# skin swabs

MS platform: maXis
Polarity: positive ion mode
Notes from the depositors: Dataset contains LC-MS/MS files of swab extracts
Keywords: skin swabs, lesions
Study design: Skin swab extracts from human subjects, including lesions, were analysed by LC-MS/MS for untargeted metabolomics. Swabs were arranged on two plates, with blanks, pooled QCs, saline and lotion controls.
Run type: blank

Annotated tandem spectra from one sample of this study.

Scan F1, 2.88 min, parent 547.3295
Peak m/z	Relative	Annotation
87.0455	2	C4H7O2+
89.0599	14	C4H9O2+
117.0896	1
131.0698	4	C6H11O3+
133.0856	38	C6H13O3+
134.0890	4
175.0951	4	C8H15O4+
177.1123	27	C8H17O4+
178.1166	2
219.1232	2	C10H19O5+
221.1380	14	C10H21O5+
222.1371	1
239.1501	1
263.1537	1
265.1647	10	C12H25O6+
267.1818	1
283.1694	2	C19H23O2+
309.1888	3	C14H29O7+
310.1887	2
327.2034	2	C14H31O8+
338.2168	1
353.2147	3	C16H33O8+ loss of C8H18O5
355.2326	1
371.2283	2	C16H35O9+ loss of C8H16O4
372.2223	1
397.2436	3	C18H37O9+ loss of C6H14O4
415.2479	2
441.2669	2	C20H41O10+ loss of C4H10O3
459.2790	5	C20H43O11+ loss of C4H8O2
460.2761	2
485.2949	1
503.3020	4	C22H47O12+ loss of C2H4O
529.3065	2
530.3188	1
531.3220	1
547.3332	100	precursor
ID: The ion is C24H51O13+. Likely class: Organooxygen compounds. Confidence 0.99.

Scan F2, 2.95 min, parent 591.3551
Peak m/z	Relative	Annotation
87.0437	3	C4H7O2+
89.0589	16	C4H9O2+
103.0365	1
117.0917	1	C6H13O2+
131.0660	1
133.0859	35	C6H13O3+
134.0912	1
175.0943	4	C8H15O4+
177.1119	25	C8H17O4+
178.1182	3
219.1241	2	C10H19O5+
221.1380	10	C10H21O5+
239.1480	1
265.1637	6	C12H25O6+
266.1698	1
283.1783	3
309.1895	6	C14H29O7+
327.2036	3	C14H31O8+
353.2207	5	C16H33O8+
354.2217	2
371.2233	1
378.1045	1
397.2390	3	C18H37O9+ loss of C8H18O5
398.2501	2
415.2601	3
441.2701	2	C20H41O10+ loss of C6H14O4
442.2702	1
442.2862	1
459.2752	1
463.1740	1
485.3008	2	C22H45O11+ loss of C4H10O3
503.3034	3	C22H47O12+ loss of C4H8O2
547.3340	3	C24H51O13+ loss of C2H4O
573.2983	1
573.3618	2
591.3572	100	precursor
ID: The ion is C26H55O14+. Likely class: Organooxygen compounds. Confidence 1.00.

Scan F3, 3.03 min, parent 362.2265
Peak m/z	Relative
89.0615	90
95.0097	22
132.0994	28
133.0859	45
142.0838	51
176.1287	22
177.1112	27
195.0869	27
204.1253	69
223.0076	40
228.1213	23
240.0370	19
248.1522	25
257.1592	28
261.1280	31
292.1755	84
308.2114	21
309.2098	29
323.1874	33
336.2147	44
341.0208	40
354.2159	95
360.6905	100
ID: No annotation.

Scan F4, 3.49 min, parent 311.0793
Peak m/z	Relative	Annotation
92.0479	1	C6H6N+
108.0438	2	C6H6NO+
155.0697	1	C8H11O3+ loss of C4H4N4OS
156.0110	10	C6H6NO2S+ loss of C6H9N3O2
156.0766	15	C6H10N3O2+ loss of C6H5NO2S
173.0564	1
218.0239	3	C6H8N3O4S+ loss of C6H7N
245.1032	5	C12H13N4O2+ loss of H2O2S
247.1226	1
311.0812	100	precursor
ID: Neutral formula C12H14N4O4S ([M+H]+); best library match Sulfadimethoxine, SMILES COc1cc(NS(=O)(=O)c2ccc(N)cc2)nc(OC)n1. Class: Benzenoids > Benzene and substituted derivatives.

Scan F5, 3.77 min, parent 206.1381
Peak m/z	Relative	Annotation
76.0766	7	C3H10NO+ loss of C6H10O3
103.0718	5
170.1152	5
170.1372	1
188.1273	15	C9H18NO3+ loss of H2O
206.1386	100	precursor
ID: Dexpanthenol, CC(C)(CO)C(O)C(=O)NCCCO or a close isomer (C9H19NO4, [M+H]+). Likely class: Fatty Acyls. Confidence 0.90.
Chance of each structure for C9H19NO4 [M+H]+: Dexpanthenol, CC(C)(CO)C(O)C(=O)NCCCO, p=0.37 | CC(O)CNC(=O)C(O)C(C)(C)CO (in silico), p=0.04 | something else, p=0.59

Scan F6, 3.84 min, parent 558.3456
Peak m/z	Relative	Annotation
107.0858	2
118.0944	2
133.0865	6	C6H13O3+
188.1810	6
197.1190	2
215.1279	54	C11H19O4+
215.2325	2
216.1317	9
222.1353	2
228.1242	2
234.1491	2
241.1450	3	C13H21O4+
244.9839	2
259.1538	10	C13H23O5+
267.1715	2
285.1723	2
303.1787	8	C15H27O6+
304.1837	2
313.1550	2
320.1713	3
329.2065	2
347.2091	7
373.1859	2
435.2668	3
523.3116	13	C25H47O11+ loss of H2O + NH3
524.3079	5	C24H46NO11+ loss of CH6O
525.3227	2
529.7313	2
529.7676	2
541.3225	27	C25H49O12+ loss of NH3
542.3286	5
543.3321	3
555.3200	2
556.2505	2
556.2804	2
558.3466	100	precursor
ID: Likely formula C25H48O12 ([M+NH4]+, ion C25H52NO12+). Confidence 0.95.
Chance of each structure for C25H48O12 [M+NH4]+: O=C(O)CCCCCCCC(=O)OCCOCCOCCOCCOCCOCCOCCOCCO (in silico), p=0.15 | O=C(CCCCCCCC(=O)OCCOCCOCCOCCO)OCCOCCOCCOCCO (in silico), p=0.06 | something else, p=0.79

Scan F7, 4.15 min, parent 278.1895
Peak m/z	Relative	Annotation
105.0712	14	C8H9+ loss of C12H15N
117.0680	11	C9H9+ loss of C11H15N
141.0617	4
178.0839	7
181.1022	4	C14H13+ loss of C6H11N
183.1141	5
191.0854	14	C15H11+ loss of C5H13N
192.0892	1
192.8709	3
193.1021	3	C15H13+ loss of C5H11N
194.1040	5
199.0540	4
203.0873	5
204.0919	10
205.0981	7
207.1173	6	C16H15+ loss of C4H9N
217.0955	4
218.1093	5
231.1182	7
233.1339	24	C18H17+ loss of C2H7N
234.1346	8
235.1397	5
278.1909	100	precursor
ID: The ion is C20H24N+. Confidence 0.99.

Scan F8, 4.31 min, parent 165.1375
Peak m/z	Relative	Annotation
82.0652	31	C5H8N+ loss of C5H9N
83.0742	8
93.0690	11	C7H9+ loss of C3H8N2
96.0814	21	C6H10N+ loss of C4H7N
111.1162	79	C8H15+ loss of C2H2N2
112.1218	7
125.9862	5
138.1275	100	C9H16N+ loss of HCN
138.1575	8
148.8292	2
156.1401	7
165.1396	55	precursor
ID: Likely formula C10H16N2 ([M+H]+, ion C10H17N2+). Confidence 0.95.
Chance of each structure for C10H16N2 [M+H]+: 2,5-diisocyano-2,5-dimethylhexane, [C-]#[N+]C(C)(C)CCC(C)(C)[N+]#[C-], p=0.30 | 1,8-diisocyanooctane, [C-]#[N+]CCCCCCCC[N+]#[C-], p=0.15 | 2,2,5,5-tetramethylhexanedinitrile, CC(C)(C#N)CCC(C)(C)C#N, p=0.11 | 2,5-diisocyano-2,4-dimethylhexane, [C-]#[N+]C(C)C(C)CC(C)(C)[N+]#[C-], p=0.05 | something else, p=0.39

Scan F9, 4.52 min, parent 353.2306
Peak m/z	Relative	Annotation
99.0804	6	C6H11O+
121.0966	4
133.1052	10
151.1053	4
159.1191	26
159.1546	5
160.1149	6
163.1131	6	C11H15O+ loss of C9H18O4
163.1501	13
164.1525	7
173.1323	16	C13H17+ loss of C7H16O5
175.1506	9
187.1466	7	C14H19+ loss of C6H14O5
201.1260	4
203.1081	5
203.1775	15	C15H23+ loss of C5H10O5
204.1744	5
243.2119	66	C18H27+ loss of C2H6O5
244.2125	12
249.1852	6	C16H25O2+ loss of C4H8O3
259.1993	4
261.2199	79	C18H29O+ loss of C2H4O4
262.2237	21
271.2059	22	C19H27O+ loss of CH6O4
275.1668	4	C17H23O3+ loss of C3H10O2
289.1803	5	C18H25O3+ loss of C2H8O2
289.2149	86	C19H29O2+ loss of CH2O2 + H2O
290.2191	13
307.2264	58	C19H31O3+ loss of CH2O2
308.2299	5
319.2118	4
333.2019	5
335.2212	100	C20H31O4+ loss of H2O
336.2254	27
337.2268	4
353.2296	8	precursor
ID: The ion is C20H33O5+. Confidence 1.00.

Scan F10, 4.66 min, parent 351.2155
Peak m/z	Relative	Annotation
95.0864	11	C7H11+
107.0942	11
108.0878	9
148.1225	13
167.1072	56	C10H15O2+ loss of C10H16O3
168.1165	9
173.1102	10
174.0950	8
183.1111	9
186.1425	18
206.1321	11
220.2210	8
227.1830	12
241.2007	15
243.2133	8	C18H27+ loss of C2H4O5
247.1440	8
251.1862	8	C12H27O5+ loss of C8H4
259.2070	19	C18H27O+ loss of C2H4O4
263.2010	11	C17H27O2+ loss of C3H4O3
269.1784	9
270.1831	9
271.2065	12	C19H27O+ loss of CH4O4
287.0371	9
287.1997	82	C19H27O2+ loss of CH2O2 + H2O
289.2075	12
297.1907	11
304.2385	8
305.2067	12
315.1990	11
327.1675	8
331.1961	11
333.2078	100	C20H29O4+ loss of H2O
333.2468	11
334.2085	30
334.2510	10
351.2150	45	precursor
ID: The ion is C20H31O5+. Confidence 0.99.

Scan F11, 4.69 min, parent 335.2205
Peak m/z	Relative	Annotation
107.0918	11
109.1073	14
123.1152	11	C9H15+
137.1299	12
146.1051	7
161.0998	9
165.1377	10
173.0958	29	C12H13O+ loss of C8H18O3
173.1288	8
175.1203	10
181.1001	10	C14H13+ loss of C6H18O4
187.1460	12	C14H19+ loss of C6H12O4
189.1288	17	C13H17O+ loss of C7H14O3
191.1418	8	C13H19O+ loss of C7H12O3
197.1415	10
211.1461	10
215.1445	11	C15H19O+ loss of C5H12O3
219.0999	29	C13H15O3+ loss of C7H16O
227.1712	8
229.1957	8	C17H25+ loss of C3H6O4
243.2161	24
254.2013	19
271.2065	98	C19H27O+ loss of CH2O2 + H2O
273.2198	22	C19H29O+ loss of CH2O3
275.1603	8
289.2167	100	C19H29O2+ loss of CH2O2
290.2198	21
299.1998	11	C20H27O2+ loss of 2 H2O
301.2130	14
302.2134	12
317.2120	30	C20H29O3+ loss of H2O
318.2181	13
319.1884	19	C19H27O4+ loss of CH4
319.2222	12
333.2099	19
335.2196	98	precursor
ID: The ion is C20H31O4+. Confidence 0.99.

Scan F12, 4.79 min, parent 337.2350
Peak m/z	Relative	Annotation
95.0748	10
97.1014	18	C7H13+
105.0684	10	C8H9+
109.1032	25
145.0999	12	C11H13+ loss of C9H20O4
147.0814	10	C10H11O+ loss of C10H22O3
147.1154	35	C11H15+ loss of C9H18O4
151.1093	13
173.1317	12	C13H17+ loss of C7H16O4
179.1044	17	C11H15O2+ loss of C9H18O2
189.1601	15
193.1224	32	C12H17O2+ loss of C8H16O2
194.1227	29
211.1498	11
217.1314	15
245.2281	45	C18H29+ loss of C2H4O4
246.2399	13
255.2109	90	C19H27+ loss of CH6O4
256.2152	13
257.2242	29	C19H29+ loss of CH4O4
259.2067	15	C18H27O+ loss of C2H6O3
271.2194	13
272.2116	24
273.2245	58
274.2287	11
289.2173	21	C19H29O2+ loss of CH4O2
291.2281	37	C19H31O2+ loss of CH2O2
292.2351	12
300.3017	12
301.2166	73	C20H29O2+ loss of 2 H2O
302.2165	40
317.2037	13
318.2089	14
319.2268	100	C20H31O3+ loss of H2O
320.2296	18
335.2205	47
ID: Likely formula C20H32O4 ([M+H]+, ion C20H33O4+). Confidence 0.93.
